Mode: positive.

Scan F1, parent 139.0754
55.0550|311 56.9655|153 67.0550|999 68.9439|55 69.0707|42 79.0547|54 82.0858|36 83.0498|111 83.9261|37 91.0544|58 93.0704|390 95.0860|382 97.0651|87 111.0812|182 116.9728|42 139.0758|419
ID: Composition C8H11O2+; not identified further. (p = 0.99). Elutes at 5.3 min.
Peak formulas, by exact mass: 139.0758: C8H11O2+ (precursor); 111.0812: C7H11O+ loss of CO; 97.0651: C6H9O+ loss of C2H2O; 95.0860: C7H11+ loss of CO2; 93.0704: C7H9+ loss of CH2O2; 91.0544: C7H7+ loss of CH4O2; 83.0498: C5H7O+ loss of C3H4O; 79.0547: C6H7+ loss of C2H4O2; 69.0707: C5H9+ loss of C3H2O2; 67.0550: C5H7+ loss of C3H4O2; 55.0550: C4H7+ loss of C4H4O2

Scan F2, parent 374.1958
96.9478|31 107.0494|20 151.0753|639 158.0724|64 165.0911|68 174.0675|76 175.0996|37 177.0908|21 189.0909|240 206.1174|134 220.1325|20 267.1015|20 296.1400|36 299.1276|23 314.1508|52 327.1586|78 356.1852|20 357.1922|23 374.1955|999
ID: C21H28NO5+; most likely C21H27NO5 as [M+H]+. No structure assigned. Class: Isoquinolines and derivatives. (p = 0.92). Elutes at 5.3 min.
Ranked candidates for C21H27NO5 [M+H]+: 18% COc1ccc(CC2c3cc(OC)c(OC)cc3CC[N+]2(C)[O-])cc1OC (in silico); 82% other
Peak formulas, by exact mass: 374.1955: C21H28NO5+ (precursor); 206.1174: C12H16NO2+ loss of C9H12O3; 189.0909: C12H13O2+ loss of C9H15NO3; 174.0675: C11H10O2+•; 165.0911: C10H13O2+; 158.0724: C11H10O+•; 151.0753: C9H11O2+

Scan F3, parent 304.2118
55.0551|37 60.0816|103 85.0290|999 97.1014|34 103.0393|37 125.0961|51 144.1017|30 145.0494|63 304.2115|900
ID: acylcarnitine; CAR 8:0;O; C15H29NO5; [M+H]+. Elutes at 5.4 min.
Peak formulas, by exact mass: 304.2115: C15H30NO5+ (precursor); 145.0494: C6H9O4+ loss of C9H21NO; 125.0961: C8H13O+ loss of C7H17NO4; 85.0290: C4H5O2+; 60.0816: C3H10N+

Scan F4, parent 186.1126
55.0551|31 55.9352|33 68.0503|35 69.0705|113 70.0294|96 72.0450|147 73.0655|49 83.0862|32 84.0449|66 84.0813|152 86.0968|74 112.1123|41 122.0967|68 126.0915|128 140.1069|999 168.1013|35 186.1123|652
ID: Composition C9H16NO3+; not identified further. Class: Carboxylic acids and derivatives. (p = 1.00). Elutes at 5.4 min.
Peak formulas, by exact mass: 186.1123: C9H16NO3+ (precursor); 140.1069: C8H14NO+ loss of CH2O2; 126.0915: C7H12NO+ loss of C2H4O2; 122.0967: C8H12N+ loss of CH2O2 + H2O; 112.1123: C7H14N+ loss of C2H2O3; 86.0968: C5H12N+ loss of C4H4O3; 84.0813: C5H10N+ loss of C4H6O3; 84.0449: C4H6NO+ loss of C5H10O2; 73.0655: C4H9O+ loss of C5H7NO2; 72.0450: C3H6NO+ loss of C6H10O2; 70.0294: C3H4NO+ loss of C6H12O2; 69.0705: C5H9+ loss of C4H7NO3

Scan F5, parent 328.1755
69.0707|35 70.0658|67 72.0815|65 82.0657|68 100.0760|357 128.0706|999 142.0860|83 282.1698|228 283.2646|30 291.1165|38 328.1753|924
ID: Tentative composition C16H26NO6+. (p = 0.83). Elutes at 5.5 min.
Peak formulas, by exact mass: 328.1753: C16H26NO6+ (precursor); 142.0860: C7H12NO2+ loss of C9H14O4; 128.0706: C6H10NO2+; 100.0760: C5H10NO+; 82.0657: C5H8N+; 72.0815: C4H10N+; 70.0658: C4H8N+

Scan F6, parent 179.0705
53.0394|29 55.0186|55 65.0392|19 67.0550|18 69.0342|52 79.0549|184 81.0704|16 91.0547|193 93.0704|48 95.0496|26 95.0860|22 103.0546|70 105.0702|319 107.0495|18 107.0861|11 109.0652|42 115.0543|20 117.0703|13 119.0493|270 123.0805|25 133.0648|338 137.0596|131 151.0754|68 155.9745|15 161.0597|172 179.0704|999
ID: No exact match. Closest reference: 1-acetyl-2,4-dimethoxybenzene, COc1ccc(C(C)=O)c(OC)c1 ([M+H]+ 181.0859), shifted by -2.0157 (-H2). That gives C10H10O3 ([M+H]+). The link is tentative. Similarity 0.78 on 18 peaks. Elutes at 5.5 min.
Peak formulas, by exact mass: 179.0704: C10H11O3+ (precursor); 161.0597: C10H9O2+ loss of H2O; 151.0754: C9H11O2+ loss of CO; 137.0596: C8H9O2+ loss of C2H2O; 133.0648: C9H9O+ loss of CH2O2; 123.0805: C8H11O+ loss of C2O2; 119.0493: C8H7O+ loss of C2H4O2; 117.0703: C9H9+ loss of CH2O3; 115.0543: C9H7+ loss of CH2O2 + H2O; 109.0652: C7H9O+ loss of C3H2O2; 107.0861: C8H11+ loss of C2O3; 107.0495: C7H7O+ loss of C3H4O2; 105.0702: C8H9+ loss of C2H2O3; 103.0546: C8H7+ loss of C2H4O3; 95.0860: C7H11+ loss of C3O3; 95.0496: C6H7O+ loss of C4H4O2; 93.0704: C7H9+ loss of C3H2O3; 91.0547: C7H7+ loss of C3H4O3; 79.0549: C6H7+ loss of C4H4O3; 55.0186: C3H3O+ loss of C7H8O2; 53.0394: C4H5+ loss of C6H6O3

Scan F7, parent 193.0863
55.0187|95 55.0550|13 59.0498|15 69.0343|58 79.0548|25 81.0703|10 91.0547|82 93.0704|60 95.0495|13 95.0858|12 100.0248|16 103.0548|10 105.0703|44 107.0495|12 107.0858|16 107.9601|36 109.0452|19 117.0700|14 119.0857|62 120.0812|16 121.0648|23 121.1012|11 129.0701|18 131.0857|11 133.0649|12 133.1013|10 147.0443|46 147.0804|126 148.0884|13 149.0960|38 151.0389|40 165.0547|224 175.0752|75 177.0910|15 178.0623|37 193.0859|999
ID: Composition C11H13O3+; not identified further. May be an in-source fragment. (p = 0.99). Elutes at 5.5 min.
Peak formulas, by exact mass: 193.0859: C11H13O3+ (precursor); 178.0623: C10H10O3+•; 175.0752: C11H11O2+ loss of H2O; 165.0547: C9H9O3+ loss of C2H4; 151.0389: C8H7O3+ loss of C3H6; 149.0960: C10H13O+ loss of CO2; 147.0804: C10H11O+ loss of CH2O2; 147.0443: C9H7O2+ loss of C2H6O; 133.0649: C9H9O+ loss of C2H4O2; 131.0857: C10H11+ loss of CH2O3; 129.0701: C10H9+ loss of CH2O2 + H2O; 121.1012: C9H13+ loss of C2O3; 121.0648: C8H9O+ loss of C3H4O2; 119.0857: C9H11+ loss of C2H2O3; 117.0700: C9H9+ loss of C2H4O3; 107.0858: C8H11+ loss of C3H2O3; 107.0495: C7H7O+ loss of C4H6O2; 105.0703: C8H9+ loss of C3H4O3; 103.0548: C8H7+ loss of C3H6O3; 95.0858: C7H11+ loss of C4H2O3; 95.0495: C6H7O+ loss of C5H6O2; 93.0704: C7H9+ loss of C4H4O3; 91.0547: C7H7+ loss of C4H6O3; 81.0703: C6H9+ loss of C5H4O3; 79.0548: C6H7+ loss of C5H6O3; 69.0343: C4H5O+ loss of C7H8O2; 59.0498: C3H7O+ loss of C8H6O2; 55.0550: C4H7+ loss of C7H6O3; 55.0187: C3H3O+ loss of C8H10O2

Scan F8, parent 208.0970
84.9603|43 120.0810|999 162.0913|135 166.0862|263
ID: N-acetylphenylalanine, C11H13NO3, [M+H]+, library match (level 2). SMILES CC(=O)NC(Cc1ccccc1)C(=O)O. Elutes at 5.6 min.
Peak formulas, by exact mass: 166.0862: C9H12NO2+ loss of C2H2O; 162.0913: C10H12NO+ loss of CH2O2; 120.0810: C8H10N+ phenylalanine immonium

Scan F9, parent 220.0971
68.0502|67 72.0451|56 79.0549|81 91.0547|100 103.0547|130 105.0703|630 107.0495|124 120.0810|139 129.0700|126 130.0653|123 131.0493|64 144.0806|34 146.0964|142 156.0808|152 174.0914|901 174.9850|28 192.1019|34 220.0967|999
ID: Composition C12H14NO3+; not identified further. Class: Carboxylic acids and derivatives. (p = 0.99). Elutes at 5.6 min.
Peak formulas, by exact mass: 220.0967: C12H14NO3+ (precursor); 174.0914: C11H12NO+ loss of CH2O2; 156.0808: C11H10N+ loss of CH2O2 + H2O; 146.0964: C10H12N+ loss of C2H2O3; 131.0493: C9H7O+ loss of C3H7NO2; 130.0653: C9H8N+ loss of C3H6O3; 129.0700: C10H9+ loss of C2H5NO3; 120.0810: C8H10N+ loss of C4H4O3; 107.0495: C7H7O+ loss of C5H7NO2; 105.0703: C8H9+ loss of C4H5NO3; 103.0547: C8H7+ loss of C4H7NO3; 91.0547: C7H7+ loss of C5H7NO3; 79.0549: C6H7+ loss of C6H7NO3; 72.0451: C3H6NO+ loss of C9H8O2; 68.0502: C4H6N+ loss of C8H8O3

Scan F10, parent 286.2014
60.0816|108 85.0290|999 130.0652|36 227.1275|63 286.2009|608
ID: Composition C15H28NO4+; not identified further. Class: Fatty Acyls. (p = 1.00). Elutes at 5.6 min.
Peak formulas, by exact mass: 286.2009: C15H28NO4+ (precursor); 85.0290: C4H5O2+; 60.0816: C3H10N+

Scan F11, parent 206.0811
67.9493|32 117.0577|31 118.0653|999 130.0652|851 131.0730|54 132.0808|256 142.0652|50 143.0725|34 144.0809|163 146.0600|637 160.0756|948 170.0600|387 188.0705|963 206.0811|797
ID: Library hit: Indolelactic acid; C11H11NO3; [M+H]+; O=C(O)C(O)Cc1c[nH]c2ccccc12. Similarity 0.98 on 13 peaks. Elutes at 5.7 min.
Peak formulas, by exact mass: 206.0811: C11H12NO3+ (precursor); 188.0705: C11H10NO2+ loss of H2O; 170.0600: C11H8NO+ loss of 2 H2O; 160.0756: C10H10NO+ loss of CH2O2; 146.0600: C9H8NO+ loss of C2H4O2; 144.0809: C10H10N+ loss of CH2O3; 142.0652: C10H8N+ loss of CH2O2 + H2O; 132.0808: C9H10N+ (*Cc1c[nH]c2ccccc12); 130.0652: C9H8N+ indolylmethyl (quinolinium); 118.0653: C8H8N+ (*c1c[nH]c2ccccc12)

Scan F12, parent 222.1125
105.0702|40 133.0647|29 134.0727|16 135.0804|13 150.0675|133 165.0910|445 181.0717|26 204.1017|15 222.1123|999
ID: Composition C12H16NO3+; not identified further. Class: Isoquinolines and derivatives. (p = 1.00). Elutes at 5.7 min.
Peak formulas, by exact mass: 222.1123: C12H16NO3+ (precursor); 165.0910: C10H13O2+ loss of C2H3NO; 150.0675: C9H10O2+•; 133.0647: C9H9O+ loss of C3H7NO2; 105.0702: C8H9+ loss of C4H7NO3

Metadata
Source: Homo sapiens
Study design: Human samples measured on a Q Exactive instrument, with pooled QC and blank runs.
Method: Q Exactive
Project: data grenoble-08-06-2020-blabla
